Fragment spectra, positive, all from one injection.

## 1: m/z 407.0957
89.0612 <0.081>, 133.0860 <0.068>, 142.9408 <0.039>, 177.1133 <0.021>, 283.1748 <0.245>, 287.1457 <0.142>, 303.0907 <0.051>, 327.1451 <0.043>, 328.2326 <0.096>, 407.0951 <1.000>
Not annotated. Eluted at 77 s.

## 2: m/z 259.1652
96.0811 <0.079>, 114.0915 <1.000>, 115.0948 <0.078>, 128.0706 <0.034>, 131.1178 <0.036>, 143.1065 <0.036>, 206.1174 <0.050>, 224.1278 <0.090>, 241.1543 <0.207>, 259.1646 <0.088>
Peaks explained: 241.1543 C12H21N2O3+, 224.1278 C12H18NO3+, 114.0915 C6H12NO+. C12H23N2O4+; most likely C12H22N2O4 as [M+H]+. No structure assigned. Likely class: Fatty Acyls. Confidence 0.99. Eluted at 83 s.
Possible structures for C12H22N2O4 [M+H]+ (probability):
- NC(=O)CCCCCNC(=O)CCCCC(=O)O (in silico): 15%
- none of these: 85%

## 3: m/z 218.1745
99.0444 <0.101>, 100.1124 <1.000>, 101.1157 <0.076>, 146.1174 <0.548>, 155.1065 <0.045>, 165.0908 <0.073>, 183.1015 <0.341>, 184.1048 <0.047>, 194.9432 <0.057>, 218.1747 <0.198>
Assigned ions: 146.1174 C7H16NO2+, 100.1124 C6H14N+, 99.0444 C5H7O2+. C11H24NO3+; most likely C11H23NO3 as [M+H]+. No structure assigned. Likely class: Carboxylic acids and derivatives. Confidence 0.97. Eluted at 86 s.

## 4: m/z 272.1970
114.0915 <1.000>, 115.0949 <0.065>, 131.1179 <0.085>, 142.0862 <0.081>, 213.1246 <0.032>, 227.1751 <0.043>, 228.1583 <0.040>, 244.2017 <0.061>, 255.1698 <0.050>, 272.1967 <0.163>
Fragment formulas: 255.1698 C13H23N2O3+, 244.2017 C12H26N3O2+, 227.1751 C12H23N2O2+, 142.0862 C7H12NO2+, 131.1179 C6H15N2O+, 114.0915 C6H12NO+. The ion is C13H26N3O3+. Confidence 0.95. Eluted at 88 s.

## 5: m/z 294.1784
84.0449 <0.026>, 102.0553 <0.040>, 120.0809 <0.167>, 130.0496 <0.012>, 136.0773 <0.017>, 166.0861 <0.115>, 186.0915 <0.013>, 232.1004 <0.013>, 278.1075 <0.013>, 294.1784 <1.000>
The ion is C13H25N3NaO3+. Another ion of the same compound would help confirm this. Confidence 0.93. Eluted at 92 s.

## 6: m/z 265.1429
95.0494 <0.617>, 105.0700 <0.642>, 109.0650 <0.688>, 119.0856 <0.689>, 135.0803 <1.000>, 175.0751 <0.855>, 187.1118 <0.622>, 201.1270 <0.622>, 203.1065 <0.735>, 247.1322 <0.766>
No confident match or formula. Eluted at 99 s.

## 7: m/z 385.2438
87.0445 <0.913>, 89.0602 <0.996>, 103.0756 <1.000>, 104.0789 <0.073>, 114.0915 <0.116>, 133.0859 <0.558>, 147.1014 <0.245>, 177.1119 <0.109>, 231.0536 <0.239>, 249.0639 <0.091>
Fragments: 103.0756 C5H11O2+, 89.0602 C4H9O2+, 87.0445 C4H7O2+. C17H37O9+; most likely C17H36O9 as [M+H]+. No structure assigned. Likely class: Organooxygen compounds. Confidence 0.96. Eluted at 140 s.
Possible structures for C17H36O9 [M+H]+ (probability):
- COCCOCCOCCOCCOCCOCCOCCOCCO: 49%
- none of these: 51%

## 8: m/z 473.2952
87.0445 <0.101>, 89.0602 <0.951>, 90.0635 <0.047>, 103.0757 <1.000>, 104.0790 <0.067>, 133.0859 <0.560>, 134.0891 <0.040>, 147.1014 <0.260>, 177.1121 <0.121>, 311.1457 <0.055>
Fragment formulas: 177.1121 C8H17O4+, 147.1014 C7H15O3+, 103.0757 C5H11O2+, 89.0602 C4H9O2+. The ion is C21H45O11+. Likely class: Organooxygen compounds. Confidence 1.00. Eluted at 151 s.

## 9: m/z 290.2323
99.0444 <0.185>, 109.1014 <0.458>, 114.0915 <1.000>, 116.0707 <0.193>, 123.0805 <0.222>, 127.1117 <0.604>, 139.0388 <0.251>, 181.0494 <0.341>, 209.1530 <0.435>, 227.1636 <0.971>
Main product ions: 227.1636 C13H23O3+, 127.1117 C8H15O+. The ion is C15H32NO4+. Confidence 0.96. Eluted at 152 s.

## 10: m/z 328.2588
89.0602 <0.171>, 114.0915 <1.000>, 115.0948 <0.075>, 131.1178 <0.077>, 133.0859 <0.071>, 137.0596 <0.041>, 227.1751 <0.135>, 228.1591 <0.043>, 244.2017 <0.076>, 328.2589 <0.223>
Peaks explained: 244.2017 C12H26N3O2+, 227.1751 C12H23N2O2+, 131.1178 C6H15N2O+, 114.0915 C6H12NO+. C17H34N3O3+; most likely C17H33N3O3 as [M+H]+. No structure assigned. Likely class: Fatty Acyls. Confidence 0.90. Eluted at 155 s.
Possible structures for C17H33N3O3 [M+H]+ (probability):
- CCCCC(=O)NCCCCCC(=O)NCCCCCC(N)=O (in silico): 15%
- none of these: 85%

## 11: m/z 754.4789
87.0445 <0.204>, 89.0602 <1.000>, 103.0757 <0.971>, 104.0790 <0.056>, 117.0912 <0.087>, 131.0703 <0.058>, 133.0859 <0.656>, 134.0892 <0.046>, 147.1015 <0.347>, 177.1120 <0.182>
Assigned ions: 147.1015 C7H15O3+, 103.0757 C5H11O2+, 89.0602 C4H9O2+, 87.0445 C4H7O2+. C33H72NO17+; most likely C33H68O17 as [M+NH4]+. No structure assigned. Likely class: Organooxygen compounds. Confidence 0.94. Eluted at 174 s.
Possible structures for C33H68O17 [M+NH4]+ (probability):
- COCCOCCOCCOCCOCCOCCOCCOCCOCCOCCOCCOCCOCCOCCOCCOCCO: 48%
- none of these: 52%

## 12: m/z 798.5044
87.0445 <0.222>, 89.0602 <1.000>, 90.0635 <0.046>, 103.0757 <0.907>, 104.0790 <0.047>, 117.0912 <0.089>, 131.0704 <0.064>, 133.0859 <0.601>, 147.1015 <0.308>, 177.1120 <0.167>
Peaks explained: 177.1120 C8H17O4+, 147.1015 C7H15O3+, 117.0912 C6H13O2+, 103.0757 C5H11O2+, 89.0602 C4H9O2+, 87.0445 C4H7O2+. C35H76NO18+; most likely C35H72O18 as [M+NH4]+. No structure assigned. Likely class: Organooxygen compounds. Confidence 0.93. Eluted at 178 s.
Possible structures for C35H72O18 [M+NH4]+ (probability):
- COCCOCCOCCOCCOCCOCCOCCOCCOCCOCCOCCOCCOCCOCCOCCOCCOCCO: 45%
- COCCOCCOCCOCCOCC(COCCOCCOCCOCCOC)(COCCOCCOCCOCCOC)COCC(O)CO: 4%
- none of these: 51%

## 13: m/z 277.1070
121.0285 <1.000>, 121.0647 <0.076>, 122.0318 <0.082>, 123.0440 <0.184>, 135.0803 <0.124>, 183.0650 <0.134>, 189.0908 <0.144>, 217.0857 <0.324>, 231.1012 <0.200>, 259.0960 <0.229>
Fragment formulas: 259.0960 C15H15O4+, 231.1012 C14H15O3+, 217.0857 C13H13O3+, 121.0285 C7H5O2+. C15H17O5+; most likely C15H16O5 as [M+H]+. No structure assigned. Confidence 0.90. Eluted at 181 s.

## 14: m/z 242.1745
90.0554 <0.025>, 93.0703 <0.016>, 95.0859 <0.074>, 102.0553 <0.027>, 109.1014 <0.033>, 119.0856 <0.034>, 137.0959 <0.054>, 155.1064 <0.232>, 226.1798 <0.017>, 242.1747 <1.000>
Main product ions: 155.1064 C9H15O2+, 95.0859 C7H11+. The ion is C13H24NO3+. Confidence 1.00. Eluted at 191 s.

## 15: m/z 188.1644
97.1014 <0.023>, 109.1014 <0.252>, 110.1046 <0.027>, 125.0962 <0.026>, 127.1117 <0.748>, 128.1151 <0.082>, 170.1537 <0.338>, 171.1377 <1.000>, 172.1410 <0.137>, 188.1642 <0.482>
Fragment formulas: 171.1377 C10H19O2+, 170.1537 C10H20NO+, 127.1117 C8H15O+, 109.1014 C8H13+. C10H22NO2+; most likely C10H21NO2 as [M+H]+. No structure assigned. Likely class: Organonitrogen compounds. Confidence 0.76. Eluted at 201 s.
Possible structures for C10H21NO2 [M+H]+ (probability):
- NAE 8:0, CCCCCCCC(=O)NCCO: 35%
- 2-aminoethyl octanoate, CCCCCCCC(=O)OCCN (in silico): 4%
- none of these: 61%

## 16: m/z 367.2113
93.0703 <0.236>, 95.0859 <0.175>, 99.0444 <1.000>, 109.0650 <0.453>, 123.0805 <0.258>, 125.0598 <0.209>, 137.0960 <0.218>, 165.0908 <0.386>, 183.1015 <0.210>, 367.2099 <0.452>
Tentative composition C20H31O6+. Confidence 0.67. Eluted at 201 s.

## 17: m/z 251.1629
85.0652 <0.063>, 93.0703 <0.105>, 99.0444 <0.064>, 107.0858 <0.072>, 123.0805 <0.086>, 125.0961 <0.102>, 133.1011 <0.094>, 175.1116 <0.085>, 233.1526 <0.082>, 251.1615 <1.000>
Not annotated. Eluted at 212 s.

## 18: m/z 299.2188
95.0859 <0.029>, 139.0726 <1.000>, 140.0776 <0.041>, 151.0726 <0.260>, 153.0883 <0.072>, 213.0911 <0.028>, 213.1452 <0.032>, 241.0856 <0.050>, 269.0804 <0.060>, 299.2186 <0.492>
C13H27N6O2+; most likely C13H26N6O2 as [M+H]+. No structure assigned. Confidence 0.93. Eluted at 216 s.
Possible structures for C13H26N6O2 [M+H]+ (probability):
- 2-N,4-N-bis(butoxymethyl)-1,3,5-triazine-2,4,6-triamine, CCCCOCNc1nc(N)nc(NCOCCCC)n1: 42%
- 2-N,2-N-bis(butoxymethyl)-1,3,5-triazine-2,4,6-triamine, CCCCOCN(COCCCC)c1nc(N)nc(N)n1: 22%
- none of these: 36%

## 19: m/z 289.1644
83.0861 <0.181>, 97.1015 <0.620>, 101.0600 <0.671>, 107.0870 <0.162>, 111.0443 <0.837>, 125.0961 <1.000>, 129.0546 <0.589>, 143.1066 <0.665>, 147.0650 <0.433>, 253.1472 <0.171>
Main product ions: 125.0961 C8H13O+, 111.0443 C6H7O2+, 101.0600 C5H9O2+. The ion is C14H25O6+. Confidence 0.99. Eluted at 219 s.

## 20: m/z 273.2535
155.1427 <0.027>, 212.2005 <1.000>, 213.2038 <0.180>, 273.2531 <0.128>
The ion is C15H33N2O2+. Confidence 0.99. Eluted at 227 s.

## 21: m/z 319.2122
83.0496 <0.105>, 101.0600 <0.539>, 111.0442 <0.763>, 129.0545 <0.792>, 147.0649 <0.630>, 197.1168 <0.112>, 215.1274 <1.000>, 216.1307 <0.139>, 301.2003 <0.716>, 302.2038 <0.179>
Fragments: 301.2003 C16H29O5+, 215.1274 C11H19O4+, 129.0545 C6H9O3+, 111.0442 C6H7O2+. C16H31O6+; most likely C16H30O6 as [M+H]+. No structure assigned. Likely class: Fatty Acyls. Confidence 0.99. Eluted at 227 s.
Possible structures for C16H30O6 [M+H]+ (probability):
- bis(3-hydroxy-2,2-dimethylpropyl) hexanedioate, CC(C)(CO)COC(=O)CCCCC(=O)OCC(C)(C)CO: 21%
- bis(5-hydroxypentyl) hexanedioate, O=C(CCCCC(=O)OCCCCCO)OCCCCCO: 5%
- none of these: 74%

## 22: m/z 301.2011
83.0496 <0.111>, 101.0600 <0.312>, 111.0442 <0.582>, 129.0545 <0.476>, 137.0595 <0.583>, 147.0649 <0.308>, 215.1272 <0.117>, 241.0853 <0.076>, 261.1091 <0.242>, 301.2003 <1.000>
Peaks explained: 137.0595 C8H9O2+, 129.0545 C6H9O3+, 111.0442 C6H7O2+. The ion is C16H29O5+. Confidence 0.97. Eluted at 227 s.

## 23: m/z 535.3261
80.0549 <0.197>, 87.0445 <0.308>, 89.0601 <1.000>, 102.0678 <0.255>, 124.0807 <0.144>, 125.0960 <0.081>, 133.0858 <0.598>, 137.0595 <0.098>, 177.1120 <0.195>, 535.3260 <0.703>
Fragments: 137.0595 C8H9O2+, 125.0960 C8H13O+, 87.0445 C4H7O2+. The ion is best explained as C30H47O8+. Eluted at 234 s.

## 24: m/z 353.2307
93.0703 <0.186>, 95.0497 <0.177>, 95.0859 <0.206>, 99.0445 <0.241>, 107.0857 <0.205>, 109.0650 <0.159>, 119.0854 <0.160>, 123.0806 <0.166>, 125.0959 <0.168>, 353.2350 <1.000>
Peaks explained: 99.0445 C5H7O2+, 95.0859 C7H11+. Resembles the [M+H]+ spectrum of Sterebin A (CC(=O)C=CC1C(C)(O)C(O)C(O)C2C(C)(C)CCCC21C, m/z 311.2217); the precursor differs by +C2H2O. (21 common, 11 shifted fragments) Likely C20H32O5, observed as [M+H]+. The formula is firmer than the structure. Eluted at 235 s.

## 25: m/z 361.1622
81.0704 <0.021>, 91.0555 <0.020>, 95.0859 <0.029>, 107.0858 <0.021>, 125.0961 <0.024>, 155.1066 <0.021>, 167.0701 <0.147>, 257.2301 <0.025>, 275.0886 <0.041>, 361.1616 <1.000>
The ion is C18H26NaO6+. Another ion of the same compound would help confirm this. Confidence 0.92. Eluted at 242 s.

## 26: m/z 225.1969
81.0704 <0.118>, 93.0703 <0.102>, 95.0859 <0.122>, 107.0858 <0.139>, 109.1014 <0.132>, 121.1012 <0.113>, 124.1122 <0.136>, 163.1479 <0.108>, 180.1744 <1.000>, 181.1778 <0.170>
Main product ions: 180.1744 C12H22N+, 124.1122 C8H14N+, 109.1014 C8H13+, 107.0858 C8H11+. The ion is C13H25N2O+. Confidence 0.98. Eluted at 249 s.

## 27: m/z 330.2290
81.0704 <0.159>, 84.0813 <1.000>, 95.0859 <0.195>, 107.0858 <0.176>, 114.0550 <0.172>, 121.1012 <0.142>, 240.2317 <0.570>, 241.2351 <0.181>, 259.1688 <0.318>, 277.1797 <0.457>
Peaks explained: 277.1797 C17H25O3+, 259.1688 C17H23O2+, 240.2317 C15H30NO+, 95.0859 C7H11+. The ion is C17H32NO5+. Confidence 0.92. Eluted at 256 s.

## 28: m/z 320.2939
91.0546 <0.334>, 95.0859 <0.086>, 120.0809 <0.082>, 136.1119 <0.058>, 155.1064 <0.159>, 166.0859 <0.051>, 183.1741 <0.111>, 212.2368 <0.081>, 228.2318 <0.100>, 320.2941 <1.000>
Main product ions: 228.2318 C14H30NO+, 212.2368 C14H30N+, 183.1741 C12H23O+, 120.0809 C8H10N+, 95.0859 C7H11+, 91.0546 C7H7+. The ion is C21H38NO+. Confidence 0.94. Eluted at 259 s.
Possible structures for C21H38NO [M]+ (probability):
- benzyl-(2-hydroxydodecyl)-dimethylazanium, CCCCCCCCCCC(O)C[N+](C)(C)Cc1ccccc1: 18%
- none of these: 82%

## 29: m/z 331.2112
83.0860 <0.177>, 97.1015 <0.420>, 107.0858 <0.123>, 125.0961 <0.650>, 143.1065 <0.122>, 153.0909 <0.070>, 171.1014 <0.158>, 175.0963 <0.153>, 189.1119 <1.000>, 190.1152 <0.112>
Main product ions: 189.1119 C9H17O4+, 175.0963 C8H15O4+, 171.1014 C9H15O3+, 125.0961 C8H13O+, 97.1015 C7H13+, 83.0860 C6H11+. C17H31O6+; most likely C17H30O6 as [M+H]+. No structure assigned. Confidence 0.96. Eluted at 268 s.
Possible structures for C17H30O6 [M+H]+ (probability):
- O=C(O)CCCCCCCOC(=O)CCCCCCCC(=O)O (in silico): 10%
- none of these: 90%

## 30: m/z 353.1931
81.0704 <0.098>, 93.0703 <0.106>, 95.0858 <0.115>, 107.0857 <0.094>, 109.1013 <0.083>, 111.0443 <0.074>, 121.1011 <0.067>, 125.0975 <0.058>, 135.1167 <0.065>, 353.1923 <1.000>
C17H30NaO6+; most likely C17H30O6 as [M+Na]+. No structure assigned. Another ion of the same compound would help confirm this. Confidence 0.92. Eluted at 274 s.

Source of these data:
Listed for the study as a whole: Homo sapiens, environmental samples
MS platform: Orbitrap (Q-Exactive)
Study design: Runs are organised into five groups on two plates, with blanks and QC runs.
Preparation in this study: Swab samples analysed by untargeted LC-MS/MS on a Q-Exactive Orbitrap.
Material: swab
